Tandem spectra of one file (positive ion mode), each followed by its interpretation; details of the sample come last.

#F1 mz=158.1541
50.0191:18 57.0704:39[C4H9+] 58.0657:43[C3H8N+] 60.0449:38[C2H6NO+ (C7H14 lost)] 72.0447:24[C3H6NO+ (C6H14 lost)] 76.9332:27 90.9767:54 98.0602:22 99.0803:168[C6H11O+ (C3H9N lost)] 99.0917:31 100.0758:147[C5H10NO+ (C4H10 lost)] 102.0915:282[C5H12NO+ (C4H8 lost)] 114.0916:23[C6H12NO+ (C3H8 lost)] 117.9597:85 128.0707:29 154.0120:48 158.1541:999[C9H20NO+ precursor]
-> C9H20NO+; most likely C9H19NO as [M+H]+. No structure assigned. Eluted at 6.6 min.
Candidates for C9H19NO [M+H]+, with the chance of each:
- N,N-dibutylformamide, CCCCN(C=O)CCCC, p=8%
- N-heptylacetamide, CCCCCCCNC(C)=O, p=5%
- 3-methyl-N-propylpentanamide, CCCNC(=O)CC(C)CC, p=5%
- not listed, p=82%

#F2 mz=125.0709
83.0605:15[C4H7N2+ (C2H2O lost)] 84.0445:297[C4H6NO+ (C2H3N lost)] 85.0286:7 85.0397:13[C3H5N2O+ (C3H4 lost)] 85.0475:6 107.0604:18[C6H7N2+ (H2O lost)] 125.0711:999[C6H9N2O+ precursor]
-> Composition C6H9N2O+; not identified further. Eluted at 6.7 min.

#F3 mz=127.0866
58.0656:68[C3H8N+ (C3H3NO lost)] 59.0609:800[C2H7N2+ (C4H4O lost)] 60.0448:61[C2H6NO+ (C4H5N lost)] 68.0499:248[C4H6N+ (C2H5NO lost)] 69.0338:260[C4H5O+ (C2H6N2 lost)] 81.0337:123[C5H5O+ (CH6N2 lost)] 81.0450:76[C4H5N2+ (C2H6O lost)] 82.0652:108[C5H8N+ (CH3NO lost)] 85.0285:71 85.0397:252[C3H5N2O+ (C3H6 lost)] 85.0761:539[C4H9N2+ (C2H2O lost)] 86.0601:160[C4H8NO+ (C2H3N lost)] 86.0965:91 99.0918:188[C5H11N2+ (CO lost)] 109.0284:305 109.0760:65[C6H9N2+ (H2O lost)] 110.0601:96[C6H8NO+ (NH3 lost)] 127.0866:999[C6H11N2O+ precursor]
-> C6H11N2O+; most likely C6H10N2O as [M+H]+. No structure assigned. Eluted at 7.0 min.
Candidates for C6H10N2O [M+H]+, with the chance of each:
- 2,4-dimethyl-4,5-dihydro-1H-pyrimidin-6-one, CC1=NC(C)CC(=O)N1, p=32%
- 2,5-dimethyl-4,5-dihydro-1H-pyrimidin-6-one, CC1=NCC(C)C(=O)N1, p=12%
- 2-methyl-1,4,5,6-tetrahydro-1,3-diazepin-7-one, CC1=NCCCC(=O)N1, p=5%
- not listed, p=51%

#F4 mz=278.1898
58.0657:31[C3H8N+] 80.9478:75 84.0809:86[C5H10N+] 91.0543:276[C7H7+] 105.0698:272[C8H9+] 117.0697:265[C9H9+] 129.0700:27[C10H9+] 130.0947:24 155.0861:28[C12H11+] 191.0860:121[C15H11+ (C5H13N lost)] 205.1006:32[C16H13+ (C4H11N lost)] 206.2007:23 218.1086:38 233.1321:415[C18H17+ (C2H7N lost)] 234.1354:25 237.0235:29 239.1593:24 278.1904:999[C20H24N+ precursor]
-> Composition C20H24N+; not identified further. Likely class: Dibenzocycloheptenes. Eluted at 7.0 min.

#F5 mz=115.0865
56.0500:296[C3H6N+ (C2H5NO lost)] 57.0340:26 59.0608:314[C2H7N2+ (C3H4O lost)] 60.0448:54[C2H6NO+ (C3H5N lost)] 67.0295:16 70.0654:35 71.0294:81 72.0283:17 72.0811:34 73.0763:999[C3H9N2+ (C2H2O lost)] 74.0603:139[C3H8NO+ (C2H3N lost)] 74.0796:20 74.0966:24 80.0344:19 115.0867:94[C5H11N2O+ precursor]
-> C5H11N2O+; most likely C5H10N2O as [M+H]+. No structure assigned. Eluted at 7.2 min.
Candidates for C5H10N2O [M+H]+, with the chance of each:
- N-(1-aminopropylidene)acetamide, CCC(N)=NC(C)=O, p=11%
- N-ethanimidoyl-N-methylacetamide, CC(=N)N(C)C(C)=O, p=5%
- not listed, p=84%

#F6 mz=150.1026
68.0499:84[C4H6N+ (C4H6N2 lost)] 82.0650:21[C5H8N+ (C3H4N2 lost)] 82.9450:54 83.0604:31[C4H7N2+ (C4H5N lost)] 86.0600:32 87.0442:19 89.0597:106 100.0241:30 108.0555:25[C5H6N3+ (C3H6 lost)] 109.0761:305[C6H9N2+ (C2H3N lost)] 110.0601:101 110.0840:186 110.0965:33[C7H12N+ (CN2 lost)] 123.0919:62[C7H11N2+ (HCN lost)] 128.0191:69 133.0760:240 134.0710:59[C7H8N3+ (CH4 lost)] 150.1025:999[C8H12N3+ precursor]
-> Composition C8H12N3+; not identified further. Eluted at 7.4 min.

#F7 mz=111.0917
59.0608:5 69.0450:15[C3H5N2+ (C3H6 lost)] 70.0290:6 70.0655:154[C4H8N+ (C2H3N lost)] 83.0605:8[C4H7N2+ (C2H4 lost)] 88.0043:56 89.0020:17 93.0447:6 94.0648:6 97.0095:33 98.0073:6 111.0917:999[C6H11N2+ precursor]
-> Composition C6H11N2+; not identified further. Eluted at 7.5 min.

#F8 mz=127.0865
58.0656:77[C3H8N+ (C3H3NO lost)] 59.0608:748[C2H7N2+ (C4H4O lost)] 68.0498:250[C4H6N+ (C2H5NO lost)] 69.0338:252[C4H5O+ (C2H6N2 lost)] 81.0337:124[C5H5O+ (CH6N2 lost)] 81.0449:46[C4H5N2+ (C2H6O lost)] 82.0654:86[C5H8N+ (CH3NO lost)] 84.0808:59[C5H10N+ (HNCO lost)] 85.0398:171[C3H5N2O+ (C3H6 lost)] 85.0761:582[C4H9N2+ (C2H2O lost)] 86.0601:151[C4H8NO+ (C2H3N lost)] 86.0965:155 99.0918:163[C5H11N2+ (CO lost)] 109.0285:287 109.0762:51[C6H9N2+ (H2O lost)] 110.0602:83[C6H8NO+ (NH3 lost)] 110.0964:50 127.0867:999[C6H11N2O+ precursor]
-> C6H11N2O+; most likely C6H10N2O as [M+H]+. No structure assigned. Eluted at 7.5 min.
Candidates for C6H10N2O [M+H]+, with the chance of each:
- 2,4-dimethyl-4,5-dihydro-1H-pyrimidin-6-one, CC1=NC(C)CC(=O)N1, p=32%
- 2,5-dimethyl-4,5-dihydro-1H-pyrimidin-6-one, CC1=NCC(C)C(=O)N1, p=12%
- 2-methyl-1,4,5,6-tetrahydro-1,3-diazepin-7-one, CC1=NCCCC(=O)N1, p=5%
- not listed, p=51%

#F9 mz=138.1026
56.0499:27[C3H6N+ (C4H6N2 lost)] 57.0452:19[C2H5N2+ (C5H7N lost)] 70.0653:8[C4H8N+ (C3H4N2 lost)] 80.0496:11[C5H6N+ (C2H6N2 lost)] 80.9479:23 94.0651:11[C6H8N+ (CH4N2 lost)] 95.0607:7[C5H7N2+ (C2H5N lost)] 96.0808:24[C6H10N+ (CH2N2 lost)] 97.0761:68[C5H9N2+ (C2H3N lost)] 98.0602:17 98.0712:11[C4H8N3+ (C3H4 lost)] 98.0965:16[C6H12N+ (CN2 lost)] 110.0712:7[C5H8N3+ (C2H4 lost)] 111.0552:32 111.0916:13[C6H11N2+ (HCN lost)] 121.0760:38[C7H9N2+ (NH3 lost)] 122.0964:10 138.1025:999[C7H12N3+ precursor]
-> Composition C7H12N3+; not identified further. Eluted at 7.5 min.

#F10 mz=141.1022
55.0548:36 56.0500:36 58.0656:198[C3H8N+ (C4H5NO lost)] 59.0608:438[C2H7N2+ (C5H6O lost)] 60.0448:73[C2H6NO+ (C5H7N lost)] 82.0653:332[C5H8N+ (C2H5NO lost)] 83.0493:87[C5H7O+ (C2H6N2 lost)] 85.0396:55[C3H5N2O+ (C4H8 lost)] 98.0714:37 98.0965:38 99.0553:153[C4H7N2O+ (C3H6 lost)] 99.0917:999[C5H11N2+ (C2H2O lost)] 100.0757:118[C5H10NO+ (C2H3N lost)] 100.1121:43 101.0710:167[C4H9N2O+ (C3H4 lost)] 116.9720:201 118.9674:159 141.1023:523[C7H13N2O+ precursor]
-> Composition C7H13N2O+; not identified further. Eluted at 7.5 min.

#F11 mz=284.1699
73.0287:661[C3H5O2+] 74.0320:15 80.9480:396 87.0441:33 89.0598:999[C4H9O2+] 90.9768:136 107.0703:28 133.0860:716 151.0969:61[C6H15O4+] 177.1122:96[C8H17O4+] 184.8890:44 195.1227:42[C8H19O5+ (C3H7NO2 lost)] 216.9230:32 233.9002:28 239.1490:704[C10H23O6+ (CH3NO lost)] 240.1523:40 261.8949:24 267.1434:99[C11H23O7+ (NH3 lost)]
-> C11H26NO7+; most likely C11H22O7 as [M+NH4]+. No structure assigned. Likely class: Carboxylic acids and derivatives. Eluted at 7.7 min.
Candidates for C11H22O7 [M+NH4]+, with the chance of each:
- O=COCCOCCOCCOCCOCCO (in silico), p=18%
- not listed, p=82%

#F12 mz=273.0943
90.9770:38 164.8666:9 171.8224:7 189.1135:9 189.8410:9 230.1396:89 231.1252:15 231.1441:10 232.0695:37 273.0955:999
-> Unknown. Eluted at 7.7 min.

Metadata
MS platform: Q Exactive
Preparation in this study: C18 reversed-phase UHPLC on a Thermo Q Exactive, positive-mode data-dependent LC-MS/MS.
This injection: run type: standard; material: standard mix; method: C18 reversed-phase UHPLC, Q Exactive, positive mode
Data set: EMP 500 Metabolomics
Repository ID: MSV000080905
